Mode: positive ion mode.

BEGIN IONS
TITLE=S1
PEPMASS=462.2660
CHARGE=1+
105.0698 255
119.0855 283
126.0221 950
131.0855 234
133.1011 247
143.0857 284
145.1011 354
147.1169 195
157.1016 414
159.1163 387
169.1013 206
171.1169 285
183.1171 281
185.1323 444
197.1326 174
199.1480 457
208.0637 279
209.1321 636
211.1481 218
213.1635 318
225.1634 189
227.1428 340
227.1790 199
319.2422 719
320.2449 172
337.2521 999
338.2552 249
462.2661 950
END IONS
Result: Level 3: related to the [M+H-2H2O]+ ion of Taurodeoxycholic acid, CC(CCC(=O)NCCS(=O)(=O)O)C1CCC2C3CCC4CC(O)CCC4(C)C3CC(O)C12C, with -H2 (-2.0157 Da). 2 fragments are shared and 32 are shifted. That gives C26H40NO4S+. The scaffold is a hypothesis. RT = 235 s CE 15.
Fragment ions: 105.0698 C8H9+; 119.0855 C9H11+; 126.0221 C2H8NO3S+; 131.0855 C10H11+; 133.1011 C10H13+; 143.0857 C11H11+; 145.1011 C11H13+; 147.1169 C11H15+; 157.1016 C12H13+; 159.1163 C12H15+; 171.1169 C13H15+; 183.1171 C14H15+; 185.1323 C14H17+; 197.1326 C15H17+; 199.1480 C15H19+; 208.0637 C7H14NO4S+; 209.1321 C16H17+; 211.1481 C16H19+; 213.1635 C16H21+; 225.1634 C17H21+; 227.1428 C16H19O+; 227.1790 C17H23+; 319.2422 C24H31+; 337.2521 C24H33O+; 462.2661 C26H40NO4S+ (precursor)

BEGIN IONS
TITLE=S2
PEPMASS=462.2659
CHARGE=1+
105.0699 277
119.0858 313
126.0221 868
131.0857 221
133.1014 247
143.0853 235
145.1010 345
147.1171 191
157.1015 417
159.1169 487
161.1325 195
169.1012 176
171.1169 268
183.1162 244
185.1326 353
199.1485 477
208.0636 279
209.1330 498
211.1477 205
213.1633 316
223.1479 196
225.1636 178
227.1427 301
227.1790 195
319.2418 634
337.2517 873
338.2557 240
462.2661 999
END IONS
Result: Level 3: related to the [M+H-2H2O]+ ion of Taurodeoxycholic acid, CC(CCC(=O)NCCS(=O)(=O)O)C1CCC2C3CCC4CC(O)CCC4(C)C3CC(O)C12C, with -H2 (-2.0157 Da). (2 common, 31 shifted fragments) Ion formula C26H40NO4S+. The formula is firmer than the structure. RT = 201 s CE 15.
Fragment ions: 105.0699 C8H9+; 119.0858 C9H11+; 126.0221 C2H8NO3S+; 131.0857 C10H11+; 133.1014 C10H13+; 143.0853 C11H11+; 145.1010 C11H13+; 147.1171 C11H15+; 157.1015 C12H13+; 159.1169 C12H15+; 161.1325 C12H17+; 171.1169 C13H15+; 183.1162 C14H15+; 185.1326 C14H17+; 199.1485 C15H19+; 208.0636 C7H14NO4S+; 209.1330 C16H17+; 211.1477 C16H19+; 213.1633 C16H21+; 223.1479 C17H19+; 225.1636 C17H21+; 227.1427 C16H19O+; 227.1790 C17H23+; 319.2418 C24H31+; 337.2517 C24H33O+; 462.2661 C26H40NO4S+ (precursor)

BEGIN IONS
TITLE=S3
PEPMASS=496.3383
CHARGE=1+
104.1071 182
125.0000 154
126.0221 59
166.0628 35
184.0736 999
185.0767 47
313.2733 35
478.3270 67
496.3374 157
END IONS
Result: lysophosphatidylcholine; LPC 16:0; C24H50NO7P; [M+H]+. RT = 214 s CE 15.
Fragment ions: 104.1071 C5H14NO+; 125.0000 C2H6O4P+; 184.0736 C5H15NO4P+; 478.3270 C24H49NO6P+ loss of H2O; 496.3374 C24H51NO7P+ (precursor)

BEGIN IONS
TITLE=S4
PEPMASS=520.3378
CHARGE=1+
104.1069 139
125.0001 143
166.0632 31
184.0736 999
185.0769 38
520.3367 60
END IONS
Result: Lipid: LPC 18:2 (C26H50NO7P, [M+H]+). RT = 199 s CE 15.
Fragment ions: 104.1069 C5H14NO+; 125.0001 C2H6O4P+; 184.0736 C5H15NO4P+; 520.3367 C26H51NO7P+ (precursor)

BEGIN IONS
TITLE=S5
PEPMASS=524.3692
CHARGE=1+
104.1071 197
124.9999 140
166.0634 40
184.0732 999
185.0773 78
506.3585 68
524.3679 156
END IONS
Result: lysophosphatidylcholine; LPC 18:0; C26H54NO7P; [M+H]+. RT = 232 s CE 15.
Fragment ions: 104.1071 C5H14NO+; 124.9999 C2H6O4P+; 184.0732 C5H15NO4P+; 506.3585 C26H53NO6P+ loss of H2O; 524.3679 C26H55NO7P+ (precursor)

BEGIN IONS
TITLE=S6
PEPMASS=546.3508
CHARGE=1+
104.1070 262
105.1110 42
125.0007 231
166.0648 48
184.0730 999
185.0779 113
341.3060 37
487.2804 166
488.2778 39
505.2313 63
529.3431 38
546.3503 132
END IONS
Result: Ion formula C26H54NNaO7P+; adduct and structure open. (p = 0.98). RT = 230 s CE 15.
Fragment ions: 104.1070 C5H14NO+; 166.0648 C12H8N+; 487.2804 C23H45NaO7P+ loss of C3H9N; 546.3503 C26H54NNaO7P+ (precursor)

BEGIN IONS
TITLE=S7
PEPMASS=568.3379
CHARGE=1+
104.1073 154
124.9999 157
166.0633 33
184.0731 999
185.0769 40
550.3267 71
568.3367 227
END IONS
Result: lysophosphatidylcholine; LPC 22:6; C30H50NO7P; [M+H]+. Double-bond position and branching are not determined. RT = 233 s CE 15.
Fragment ions: 104.1073 C5H14NO+; 124.9999 C2H6O4P+; 184.0731 C5H15NO4P+; 550.3267 C30H49NO6P+ loss of H2O; 568.3367 C30H51NO7P+ (precursor)

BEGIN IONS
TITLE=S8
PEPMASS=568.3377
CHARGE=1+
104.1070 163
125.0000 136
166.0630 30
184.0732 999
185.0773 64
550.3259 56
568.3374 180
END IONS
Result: Lipid: LPC 22:6 (C30H50NO7P, [M+H]+). The chain is known only by its carbons and double bonds. RT = 215 s CE 15.
Fragment ions: 104.1070 C5H14NO+; 125.0000 C2H6O4P+; 184.0732 C5H15NO4P+; 568.3374 C30H51NO7P+ (precursor)

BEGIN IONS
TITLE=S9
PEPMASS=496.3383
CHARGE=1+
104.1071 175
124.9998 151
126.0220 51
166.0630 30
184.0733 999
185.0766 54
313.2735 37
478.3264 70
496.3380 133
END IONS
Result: lysophosphatidylcholine; LPC 16:0; C24H50NO7P; [M+H]+. RT = 231 s CE 15.
Fragment ions: 104.1071 C5H14NO+; 124.9998 C2H6O4P+; 184.0733 C5H15NO4P+; 496.3380 C24H51NO7P+ (precursor)

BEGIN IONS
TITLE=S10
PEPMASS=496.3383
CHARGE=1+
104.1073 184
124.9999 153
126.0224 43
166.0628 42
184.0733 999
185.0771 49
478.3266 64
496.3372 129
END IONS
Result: Lipid: LPC 16:0 (C24H50NO7P, [M+H]+). Branching and the place of the chain on the backbone are not determined. RT = 247 s CE 15.
Fragment ions: 104.1073 C5H14NO+; 124.9999 C2H6O4P+; 166.0628 C5H13NO3P+; 184.0733 C5H15NO4P+; 478.3266 C24H49NO6P+ loss of H2O; 496.3372 C24H51NO7P+ (precursor)

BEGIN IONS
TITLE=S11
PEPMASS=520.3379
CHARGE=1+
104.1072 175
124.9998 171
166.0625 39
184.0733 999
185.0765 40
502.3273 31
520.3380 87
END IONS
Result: lysophosphatidylcholine; LPC 18:2; C26H50NO7P; [M+H]+. Double-bond position and branching are not determined. RT = 232 s CE 15.
Fragment ions: 104.1072 C5H14NO+; 124.9998 C2H6O4P+; 184.0733 C5H15NO4P+; 520.3380 C26H51NO7P+ (precursor)

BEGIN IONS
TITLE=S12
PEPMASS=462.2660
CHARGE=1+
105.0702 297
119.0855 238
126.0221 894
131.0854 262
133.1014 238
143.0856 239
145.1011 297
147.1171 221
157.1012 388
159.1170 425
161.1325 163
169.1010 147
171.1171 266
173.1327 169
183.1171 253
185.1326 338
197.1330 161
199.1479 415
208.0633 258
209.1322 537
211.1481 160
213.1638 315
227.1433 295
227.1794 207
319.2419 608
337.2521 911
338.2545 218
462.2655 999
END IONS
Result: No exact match. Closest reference: Taurodeoxycholic acid, CC(CCC(=O)NCCS(=O)(=O)O)C1CCC2C3CCC4CC(O)CCC4(C)C3CC(O)C12C ([M+H-2H2O]+ 464.2829), shifted by -2.0157 (-H2). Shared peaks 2, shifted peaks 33. That gives C26H40NO4S+. Treat the relationship as a lead only. RT = 217 s CE 15.
Fragment ions: 105.0702 C8H9+; 119.0855 C9H11+; 126.0221 C2H8NO3S+; 131.0854 C10H11+; 133.1014 C10H13+; 143.0856 C11H11+; 145.1011 C11H13+; 147.1171 C11H15+; 157.1012 C12H13+; 159.1170 C12H15+; 161.1325 C12H17+; 171.1171 C13H15+; 173.1327 C13H17+; 183.1171 C14H15+; 185.1326 C14H17+; 197.1330 C15H17+; 199.1479 C15H19+; 208.0633 C7H14NO4S+; 209.1322 C16H17+; 211.1481 C16H19+; 213.1638 C16H21+; 227.1433 C16H19O+; 227.1794 C17H23+; 319.2419 C24H31+; 337.2521 C24H33O+; 462.2655 C26H40NO4S+ (precursor)

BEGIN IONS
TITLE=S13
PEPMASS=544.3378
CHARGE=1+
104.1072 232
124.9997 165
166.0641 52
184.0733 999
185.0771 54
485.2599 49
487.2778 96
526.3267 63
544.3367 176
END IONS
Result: Lipid LPC 20:4 (C28H50NO7P, [M+H]+); chains and positions are not fixed. (p = 0.90). RT = 236 s CE 15.
Fragment ions: 104.1072 C5H14NO+; 124.9997 C2H6O4P+; 184.0733 C5H15NO4P+; 526.3267 C28H49NO6P+ loss of H2O; 544.3367 C28H51NO7P+ (precursor)

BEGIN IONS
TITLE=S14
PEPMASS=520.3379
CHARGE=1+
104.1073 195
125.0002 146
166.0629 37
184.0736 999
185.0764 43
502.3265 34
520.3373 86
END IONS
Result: lysophosphatidylcholine; LPC 18:2; C26H50NO7P; [M+H]+. The chain is known only by its carbons and double bonds. RT = 214 s CE 15.
Fragment ions: 104.1073 C5H14NO+; 125.0002 C2H6O4P+; 184.0736 C5H15NO4P+; 520.3373 C26H51NO7P+ (precursor)

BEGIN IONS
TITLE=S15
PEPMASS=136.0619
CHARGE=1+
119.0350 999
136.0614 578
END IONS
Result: Ion formula C5H6N5+; adduct and structure open. Class: Imidazopyrimidines. (p = 0.98). RT = 207 s CE 15.
Fragment ions: 119.0350 C5H3N4+ loss of NH3; 136.0614 C5H6N5+ (precursor)

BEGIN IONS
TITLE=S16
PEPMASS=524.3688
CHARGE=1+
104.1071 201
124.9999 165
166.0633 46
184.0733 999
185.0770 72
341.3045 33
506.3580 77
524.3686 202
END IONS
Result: Level 3: LPC 18:0 | C26H54NO7P | [M+H]+. Branching and the place of the chain on the backbone are not determined. RT = 215 s CE 15.
Fragment ions: 104.1071 C5H14NO+; 124.9999 C2H6O4P+; 166.0633 C5H13NO3P+; 184.0733 C5H15NO4P+; 506.3580 C26H53NO6P+ loss of H2O; 524.3686 C26H55NO7P+ (precursor)

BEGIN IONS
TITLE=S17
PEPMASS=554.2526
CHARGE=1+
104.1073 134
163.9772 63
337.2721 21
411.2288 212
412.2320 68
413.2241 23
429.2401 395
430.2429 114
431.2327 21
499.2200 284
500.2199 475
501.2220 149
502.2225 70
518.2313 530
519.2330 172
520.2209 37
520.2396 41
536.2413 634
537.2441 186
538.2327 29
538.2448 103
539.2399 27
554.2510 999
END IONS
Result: Best formula C27H32FN7O5 as [M+H]+; not identified further. RT = 240 s CE 15.
Fragment ions: 104.1073 C5H14NO+; 499.2200 C25H30FN5O5+•; 500.2199 C27H27FN7O2+ loss of 3 H2O; 518.2313 C27H29FN7O3+ loss of 2 H2O; 536.2413 C27H31FN7O4+ loss of H2O; 554.2510 C27H33FN7O5+ (precursor)

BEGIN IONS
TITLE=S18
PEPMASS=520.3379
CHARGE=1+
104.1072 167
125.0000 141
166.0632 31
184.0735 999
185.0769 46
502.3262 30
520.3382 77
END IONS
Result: Fragments are those of a lysophosphatidylcholine. Mass fits LPC 18:2, C26H50NO7P, as [M+H]+. RT = 249 s CE 15.
Fragment ions: 104.1072 C5H14NO+; 125.0000 C2H6O4P+; 184.0735 C5H15NO4P+; 520.3382 C26H51NO7P+ (precursor)

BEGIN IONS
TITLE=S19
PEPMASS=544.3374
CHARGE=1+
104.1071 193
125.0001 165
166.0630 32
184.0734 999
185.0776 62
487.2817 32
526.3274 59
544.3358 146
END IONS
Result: Lipid LPC 20:4 (C28H50NO7P, [M+H]+); chains and positions are not fixed. (p = 0.90). RT = 220 s CE 15.
Fragment ions: 104.1071 C5H14NO+; 125.0001 C2H6O4P+; 184.0734 C5H15NO4P+; 526.3274 C28H49NO6P+ loss of H2O; 544.3358 C28H51NO7P+ (precursor)

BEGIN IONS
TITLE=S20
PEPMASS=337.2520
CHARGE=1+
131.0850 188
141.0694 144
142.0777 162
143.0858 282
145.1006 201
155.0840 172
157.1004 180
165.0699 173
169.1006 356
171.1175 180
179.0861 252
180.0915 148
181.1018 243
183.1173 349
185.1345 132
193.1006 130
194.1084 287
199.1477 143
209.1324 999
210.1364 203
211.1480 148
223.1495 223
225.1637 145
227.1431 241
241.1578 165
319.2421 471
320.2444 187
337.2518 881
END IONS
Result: Tentative composition C24H33O+. (p = 0.78). RT = 200 s CE 15.
Fragment ions: 131.0850 C10H11+; 141.0694 C11H9+; 142.0777 C11H10+•; 143.0858 C11H11+; 145.1006 C11H13+; 157.1004 C12H13+; 165.0699 C13H9+; 169.1006 C13H13+; 171.1175 C13H15+; 179.0861 C14H11+; 181.1018 C14H13+; 183.1173 C14H15+; 193.1006 C15H13+; 194.1084 C15H14+•; 199.1477 C15H19+; 209.1324 C16H17+; 211.1480 C16H19+; 225.1637 C17H21+; 227.1431 C16H19O+; 241.1578 C17H21O+ loss of C7H12; 319.2421 C24H31+ loss of H2O; 337.2518 C24H33O+ (precursor)

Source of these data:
MS platform: Waters SYNAPT G2-S
